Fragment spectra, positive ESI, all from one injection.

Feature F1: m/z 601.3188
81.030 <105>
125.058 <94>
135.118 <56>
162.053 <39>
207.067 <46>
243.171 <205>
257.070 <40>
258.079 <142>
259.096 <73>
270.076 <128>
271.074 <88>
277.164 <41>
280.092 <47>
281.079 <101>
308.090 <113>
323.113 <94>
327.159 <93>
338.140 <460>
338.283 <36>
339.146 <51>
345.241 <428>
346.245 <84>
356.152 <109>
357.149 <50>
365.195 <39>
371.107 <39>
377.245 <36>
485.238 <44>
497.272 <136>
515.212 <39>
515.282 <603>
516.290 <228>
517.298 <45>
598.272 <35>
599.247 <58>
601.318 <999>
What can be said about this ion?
Unassigned. It comes off at 4.4 min.

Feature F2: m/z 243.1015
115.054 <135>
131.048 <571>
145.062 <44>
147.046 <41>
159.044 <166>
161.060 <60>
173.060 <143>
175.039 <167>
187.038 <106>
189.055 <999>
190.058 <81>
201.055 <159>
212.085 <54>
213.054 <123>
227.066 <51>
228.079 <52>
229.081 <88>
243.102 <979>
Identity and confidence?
The ion is C15H15O3+. Class: Coumarins and derivatives. Estimated probability 1.00. It comes off at 4.4 min.
Annotated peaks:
m/z 243.102 precursor
m/z 213.054 C13H9O3+ (loss of C2H6)
m/z 201.055 C12H9O3+ (loss of C3H6)
m/z 189.055 C11H9O3+ (loss of C4H6)
m/z 187.038 C11H7O3+ (loss of C4H8)
m/z 175.039 C10H7O3+ (loss of C5H8)
m/z 173.060 C11H9O2+ (loss of C4H6O)
m/z 161.060 C10H9O2+ (loss of C5H6O)
m/z 159.044 C10H7O2+ (loss of C5H8O)
m/z 131.048 C9H7O+ (loss of C6H8O2)
m/z 115.054 C9H7+ (loss of C6H8O3)

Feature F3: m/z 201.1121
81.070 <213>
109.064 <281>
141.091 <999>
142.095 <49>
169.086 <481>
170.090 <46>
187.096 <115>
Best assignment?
C10H17O4+; most likely C10H16O4 as [M+H]+. No structure assigned. Estimated probability 0.99. It comes off at 4.4 min.
Candidates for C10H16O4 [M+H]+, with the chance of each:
dimethyl cyclohexanedicarboxylate, COC(=O)C1CCC(C(=O)OC)CC1, p=0.21
dimethyl cyclohexane-1,1-dicarboxylate, COC(=O)C1(C(=O)OC)CCCCC1, p=0.08
dimethyl (1R,2R)-cyclohexane-1,2-dicarboxylate, COC(=O)C1CCCCC1C(=O)OC, p=0.04
dimethyl 3-methylcyclopentane-1,1-dicarboxylate, COC(=O)C1(C(=O)OC)CCC(C)C1, p=0.04
not listed, p=0.63
Annotated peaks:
m/z 187.096 C9H15O4+ (loss of CH2)
m/z 169.086 C9H13O3+ (loss of CH4O)
m/z 141.091 C8H13O2+ (loss of C2H4O2)
m/z 109.064 C7H9O+ (loss of C3H8O3)
m/z 81.070 C6H9+ (loss of C4H8O4)

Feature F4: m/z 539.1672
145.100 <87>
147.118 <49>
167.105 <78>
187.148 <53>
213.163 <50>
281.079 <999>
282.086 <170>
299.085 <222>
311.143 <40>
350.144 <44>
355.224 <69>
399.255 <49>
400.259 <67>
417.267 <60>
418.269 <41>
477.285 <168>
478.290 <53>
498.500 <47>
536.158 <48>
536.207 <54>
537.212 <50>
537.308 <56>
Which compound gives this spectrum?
The ion is C30H28NaO8+. Estimated probability 0.90. It comes off at 4.2 min.
Annotated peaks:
m/z 311.143 C23H19O+
m/z 282.086 C15H15NaO4+•
m/z 281.079 C15H14NaO4+
m/z 213.163 C16H21+
m/z 187.148 C14H19+
m/z 167.105 C8H16NaO2+
m/z 145.100 C11H13+

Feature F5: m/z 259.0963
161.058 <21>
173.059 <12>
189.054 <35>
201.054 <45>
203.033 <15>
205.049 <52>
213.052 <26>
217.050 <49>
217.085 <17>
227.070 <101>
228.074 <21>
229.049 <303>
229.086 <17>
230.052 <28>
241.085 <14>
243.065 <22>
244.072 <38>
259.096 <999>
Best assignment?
C15H15O4+; most likely C15H14O4 as [M+H]+. No structure assigned. Class: Coumarins and derivatives. Estimated probability 0.91. It comes off at 4.2 min.
Candidates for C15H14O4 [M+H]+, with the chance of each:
Xanthoxyletin, COc1c2c(cc3oc(=O)ccc13)OC(C)(C)C=C2, p=0.24
5-Methoxyseselin, COc1cc2c(c3oc(=O)ccc13)C=CC(C)(C)O2, p=0.07
not listed, p=0.69
Annotated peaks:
m/z 259.096 precursor
m/z 244.072 C14H12O4+•
m/z 243.065 C14H11O4+ (loss of CH4)
m/z 241.085 C15H13O3+ (loss of H2O)
m/z 229.086 C14H13O3+ (loss of CH2O)
m/z 229.049 C13H9O4+ (loss of C2H6)
m/z 227.070 C14H11O3+ (loss of CH4O)
m/z 217.085 C13H13O3+ (loss of C2H2O)
m/z 217.050 C12H9O4+ (loss of C3H6)
m/z 205.049 C11H9O4+ (loss of C4H6)
m/z 203.033 C11H7O4+ (loss of C4H8)
m/z 201.054 C12H9O3+ (loss of C3H6O)
m/z 189.054 C11H9O3+ (loss of C4H6O)
m/z 173.059 C11H9O2+ (loss of C4H6O2)

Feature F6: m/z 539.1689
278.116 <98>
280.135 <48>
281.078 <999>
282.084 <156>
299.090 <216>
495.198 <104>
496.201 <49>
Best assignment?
The ion is C30H28NaO8+. Estimated probability 0.99. It comes off at 4.6 min.
Annotated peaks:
m/z 299.090 C15H16NaO5+
m/z 281.078 C15H14NaO4+

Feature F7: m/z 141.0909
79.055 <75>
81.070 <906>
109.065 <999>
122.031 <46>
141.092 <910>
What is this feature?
The ion is C8H13O2+. Estimated probability 1.00. It comes off at 4.4 min.
Annotated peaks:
m/z 141.092 precursor
m/z 109.065 C7H9O+ (loss of CH4O)
m/z 81.070 C6H9+ (loss of C2H4O2)
m/z 79.055 C6H7+ (loss of C2H6O2)

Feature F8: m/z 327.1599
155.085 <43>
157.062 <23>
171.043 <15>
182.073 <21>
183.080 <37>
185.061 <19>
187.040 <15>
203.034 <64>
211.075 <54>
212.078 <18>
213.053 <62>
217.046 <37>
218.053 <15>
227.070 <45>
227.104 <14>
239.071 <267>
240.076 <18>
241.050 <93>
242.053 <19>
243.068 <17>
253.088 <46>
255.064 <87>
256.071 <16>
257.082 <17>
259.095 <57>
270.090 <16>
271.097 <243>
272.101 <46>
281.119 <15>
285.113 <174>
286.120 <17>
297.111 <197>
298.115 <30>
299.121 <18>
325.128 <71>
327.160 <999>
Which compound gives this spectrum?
C20H23O4+; most likely C20H22O4 as [M+H]+. No structure assigned. Estimated probability 0.98. It comes off at 4.8 min.
Candidates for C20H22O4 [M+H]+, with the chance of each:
Dentatin, C=CC(C)(C)c1c2c(c(OC)c3ccc(=O)oc13)C=CC(C)(C)O2, p=0.29
C=CC(C)(C)c1c(OC)c2c(c3ccc(=O)oc13)OC(C)(C)C=C2, p=0.17
not listed, p=0.54
Annotated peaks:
m/z 327.160 precursor
m/z 297.111 C18H17O4+ (loss of C2H6)
m/z 285.113 C17H17O4+ (loss of C3H6)
m/z 257.082 C15H13O4+ (loss of C5H10)
m/z 255.064 C15H11O4+ (loss of C5H12)
m/z 241.050 C14H9O4+ (loss of C6H14)
m/z 239.071 C15H11O3+ (loss of C5H12O)
m/z 227.070 C14H11O3+ (loss of C6H12O)
m/z 213.053 C13H9O3+ (loss of C7H14O)
m/z 211.075 C14H11O2+ (loss of C6H12O2)
m/z 203.034 C11H7O4+ (loss of C9H16)
m/z 183.080 C13H11O+ (loss of C7H12O3)
m/z 171.043 C11H7O2+ (loss of C9H16O2)
m/z 155.085 C12H11+ (loss of C8H12O4)

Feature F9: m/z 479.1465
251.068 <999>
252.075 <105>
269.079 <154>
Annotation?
The ion is C28H24NaO6+. Estimated probability 0.99. It comes off at 4.4 min.
Annotated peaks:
m/z 269.079 C14H14NaO4+
m/z 252.075 C14H13NaO3+•
m/z 251.068 C14H12NaO3+

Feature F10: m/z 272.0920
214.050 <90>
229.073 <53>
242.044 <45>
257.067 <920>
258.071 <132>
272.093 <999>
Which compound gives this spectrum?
C15H14NO4+; most likely C15H13NO4 as [M+H]+. No structure assigned. Estimated probability 0.99. It comes off at 4.3 min.
Annotated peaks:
m/z 272.093 precursor
m/z 257.067 C14H11NO4+•
m/z 242.044 C13H8NO4+ (loss of C2H6)
m/z 214.050 C12H8NO3+ (loss of C3H6O)

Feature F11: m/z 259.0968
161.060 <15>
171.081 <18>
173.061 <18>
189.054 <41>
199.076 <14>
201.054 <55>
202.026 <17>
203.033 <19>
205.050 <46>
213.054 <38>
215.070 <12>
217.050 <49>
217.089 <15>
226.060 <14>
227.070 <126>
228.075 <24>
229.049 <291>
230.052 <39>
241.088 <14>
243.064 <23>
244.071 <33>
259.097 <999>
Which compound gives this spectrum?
C15H15O4+; most likely C15H14O4 as [M+H]+. No structure assigned. Class: Coumarins and derivatives. Estimated probability 0.91. It comes off at 4.8 min.
Candidates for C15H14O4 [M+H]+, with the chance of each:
Xanthoxyletin, COc1c2c(cc3oc(=O)ccc13)OC(C)(C)C=C2, p=0.24
5-Methoxyseselin, COc1cc2c(c3oc(=O)ccc13)C=CC(C)(C)O2, p=0.07
not listed, p=0.69
Annotated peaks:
m/z 259.097 precursor
m/z 229.049 C13H9O4+ (loss of C2H6)
m/z 227.070 C14H11O3+ (loss of CH4O)
m/z 217.050 C12H9O4+ (loss of C3H6)
m/z 215.070 C13H11O3+ (loss of C2H4O)
m/z 213.054 C13H9O3+ (loss of C2H6O)
m/z 201.054 C12H9O3+ (loss of C3H6O)
m/z 199.076 C13H11O2+ (loss of C2H4O2)
m/z 189.054 C11H9O3+ (loss of C4H6O)
m/z 171.081 C12H11O+ (loss of C3H4O3)
m/z 161.060 C10H9O2+ (loss of C5H6O2)

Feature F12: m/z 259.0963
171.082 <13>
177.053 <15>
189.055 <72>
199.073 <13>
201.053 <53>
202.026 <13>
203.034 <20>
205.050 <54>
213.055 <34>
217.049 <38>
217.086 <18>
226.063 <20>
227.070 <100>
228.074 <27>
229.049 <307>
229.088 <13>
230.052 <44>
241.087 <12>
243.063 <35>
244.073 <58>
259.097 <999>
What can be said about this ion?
C15H15O4+; most likely C15H14O4 as [M+H]+. No structure assigned. Class: Coumarins and derivatives. Estimated probability 0.91. It comes off at 4.2 min.
Candidates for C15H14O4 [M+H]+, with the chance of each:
Xanthoxyletin, COc1c2c(cc3oc(=O)ccc13)OC(C)(C)C=C2, p=0.24
5-Methoxyseselin, COc1cc2c(c3oc(=O)ccc13)C=CC(C)(C)O2, p=0.07
not listed, p=0.69
Annotated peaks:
m/z 259.097 precursor
m/z 244.073 C14H12O4+•
m/z 229.049 C13H9O4+ (loss of C2H6)
m/z 227.070 C14H11O3+ (loss of CH4O)
m/z 217.086 C13H13O3+ (loss of C2H2O)
m/z 217.049 C12H9O4+ (loss of C3H6)
m/z 213.055 C13H9O3+ (loss of C2H6O)
m/z 203.034 C11H7O4+ (loss of C4H8)
m/z 189.055 C11H9O3+ (loss of C4H6O)

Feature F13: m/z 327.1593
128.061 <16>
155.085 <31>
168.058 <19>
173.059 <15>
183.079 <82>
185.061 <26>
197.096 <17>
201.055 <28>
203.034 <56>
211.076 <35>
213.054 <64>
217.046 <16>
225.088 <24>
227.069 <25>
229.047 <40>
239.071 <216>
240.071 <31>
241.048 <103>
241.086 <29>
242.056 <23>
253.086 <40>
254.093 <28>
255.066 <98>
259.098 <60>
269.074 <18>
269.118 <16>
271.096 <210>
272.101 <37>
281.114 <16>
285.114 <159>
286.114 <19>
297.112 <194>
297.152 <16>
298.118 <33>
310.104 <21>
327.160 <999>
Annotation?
C20H23O4+; most likely C20H22O4 as [M+H]+. No structure assigned. Estimated probability 0.99. It comes off at 4.3 min.
Candidates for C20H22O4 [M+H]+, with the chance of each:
Dentatin, C=CC(C)(C)c1c2c(c(OC)c3ccc(=O)oc13)C=CC(C)(C)O2, p=0.29
C=CC(C)(C)c1c(OC)c2c(c3ccc(=O)oc13)OC(C)(C)C=C2, p=0.17
not listed, p=0.54
Annotated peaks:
m/z 327.160 precursor
m/z 297.112 C18H17O4+ (loss of C2H6)
m/z 271.096 C16H15O4+ (loss of C4H8)
m/z 269.118 C17H17O3+ (loss of C3H6O)
m/z 255.066 C15H11O4+ (loss of C5H12)
m/z 254.093 C16H14O3+•
m/z 253.086 C16H13O3+ (loss of C4H10O)
m/z 242.056 C14H10O4+•
m/z 241.086 C15H13O3+ (loss of C5H10O)
m/z 239.071 C15H11O3+ (loss of C5H12O)
m/z 213.054 C13H9O3+ (loss of C7H14O)
m/z 203.034 C11H7O4+ (loss of C9H16)
m/z 201.055 C12H9O3+ (loss of C8H14O)
m/z 197.096 C14H13O+ (loss of C6H10O3)
m/z 183.079 C13H11O+ (loss of C7H12O3)
m/z 173.059 C11H9O2+ (loss of C9H14O2)
m/z 155.085 C12H11+ (loss of C8H12O4)

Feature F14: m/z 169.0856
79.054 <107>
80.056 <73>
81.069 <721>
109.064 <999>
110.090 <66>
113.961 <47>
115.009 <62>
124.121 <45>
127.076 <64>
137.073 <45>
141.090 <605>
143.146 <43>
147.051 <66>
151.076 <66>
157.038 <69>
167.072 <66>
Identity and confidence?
The ion is C9H13O3+. Estimated probability 1.00. It comes off at 4.4 min.
Annotated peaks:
m/z 141.090 C8H13O2+ (loss of CO)
m/z 109.064 C7H9O+ (loss of C2H4O2)
m/z 81.069 C6H9+ (loss of C3H4O3)
m/z 79.054 C6H7+ (loss of C3H6O3)

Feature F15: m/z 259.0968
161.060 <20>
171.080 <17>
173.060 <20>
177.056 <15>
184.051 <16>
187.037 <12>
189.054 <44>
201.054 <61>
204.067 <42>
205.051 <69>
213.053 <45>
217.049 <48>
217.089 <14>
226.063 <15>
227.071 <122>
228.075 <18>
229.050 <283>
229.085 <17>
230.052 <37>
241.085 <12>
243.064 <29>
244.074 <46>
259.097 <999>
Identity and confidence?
C15H15O4+; most likely C15H14O4 as [M+H]+. No structure assigned. Class: Coumarins and derivatives. Estimated probability 0.90. It comes off at 4.8 min.
Candidates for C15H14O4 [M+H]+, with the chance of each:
Xanthoxyletin, COc1c2c(cc3oc(=O)ccc13)OC(C)(C)C=C2, p=0.24
5-Methoxyseselin, COc1cc2c(c3oc(=O)ccc13)C=CC(C)(C)O2, p=0.07
not listed, p=0.69
Annotated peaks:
m/z 259.097 precursor
m/z 243.064 C14H11O4+ (loss of CH4)
m/z 241.085 C15H13O3+ (loss of H2O)
m/z 229.085 C14H13O3+ (loss of CH2O)
m/z 229.050 C13H9O4+ (loss of C2H6)
m/z 227.071 C14H11O3+ (loss of CH4O)
m/z 217.049 C12H9O4+ (loss of C3H6)
m/z 213.053 C13H9O3+ (loss of C2H6O)
m/z 201.054 C12H9O3+ (loss of C3H6O)
m/z 189.054 C11H9O3+ (loss of C4H6O)
m/z 173.060 C11H9O2+ (loss of C4H6O2)
m/z 171.080 C12H11O+ (loss of C3H4O3)
m/z 161.060 C10H9O2+ (loss of C5H6O2)

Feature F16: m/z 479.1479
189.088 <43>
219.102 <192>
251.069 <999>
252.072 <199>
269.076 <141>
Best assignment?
The ion is C28H24NaO6+. Estimated probability 0.99. It comes off at 4.1 min.
Annotated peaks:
m/z 251.069 C16H11O3+
m/z 189.088 C10H14NaO2+

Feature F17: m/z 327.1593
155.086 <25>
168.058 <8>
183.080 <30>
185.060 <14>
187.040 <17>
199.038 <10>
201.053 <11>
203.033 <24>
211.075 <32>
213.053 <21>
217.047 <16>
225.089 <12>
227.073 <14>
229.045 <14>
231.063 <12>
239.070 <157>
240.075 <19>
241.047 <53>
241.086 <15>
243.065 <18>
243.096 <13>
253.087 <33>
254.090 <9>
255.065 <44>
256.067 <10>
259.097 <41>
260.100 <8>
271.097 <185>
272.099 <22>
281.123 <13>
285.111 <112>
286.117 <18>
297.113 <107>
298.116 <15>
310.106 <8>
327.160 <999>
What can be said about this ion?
C20H23O4+; most likely C20H22O4 as [M+H]+. No structure assigned. Estimated probability 0.99. It comes off at 4.3 min.
Candidates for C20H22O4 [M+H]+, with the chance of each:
Dentatin, C=CC(C)(C)c1c2c(c(OC)c3ccc(=O)oc13)C=CC(C)(C)O2, p=0.29
C=CC(C)(C)c1c(OC)c2c(c3ccc(=O)oc13)OC(C)(C)C=C2, p=0.17
not listed, p=0.54
Annotated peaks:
m/z 327.160 precursor
m/z 297.113 C18H17O4+ (loss of C2H6)
m/z 285.111 C17H17O4+ (loss of C3H6)
m/z 271.097 C16H15O4+ (loss of C4H8)
m/z 259.097 C15H15O4+ (loss of C5H8)
m/z 255.065 C15H11O4+ (loss of C5H12)
m/z 243.065 C14H11O4+ (loss of C6H12)
m/z 241.086 C15H13O3+ (loss of C5H10O)
m/z 239.070 C15H11O3+ (loss of C5H12O)
m/z 211.075 C14H11O2+ (loss of C6H12O2)
m/z 187.040 C11H7O3+ (loss of C9H16O)
m/z 185.060 C12H9O2+ (loss of C8H14O2)
m/z 183.080 C13H11O+ (loss of C7H12O3)
m/z 155.086 C12H11+ (loss of C8H12O4)

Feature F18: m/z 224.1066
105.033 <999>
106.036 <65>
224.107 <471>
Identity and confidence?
The ion is C15H14NO+. Estimated probability 1.00. It comes off at 4.6 min.
Annotated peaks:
m/z 224.107 precursor
m/z 105.033 C7H5O+ (loss of C8H9N)

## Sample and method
Organism: Citrus sinensis
MS platform: maXis 4G
Preparation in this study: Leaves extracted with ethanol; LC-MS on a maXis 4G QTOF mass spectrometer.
This injection: material: leaf; extract: ethanol; method: maXis 4G LC-MS
Data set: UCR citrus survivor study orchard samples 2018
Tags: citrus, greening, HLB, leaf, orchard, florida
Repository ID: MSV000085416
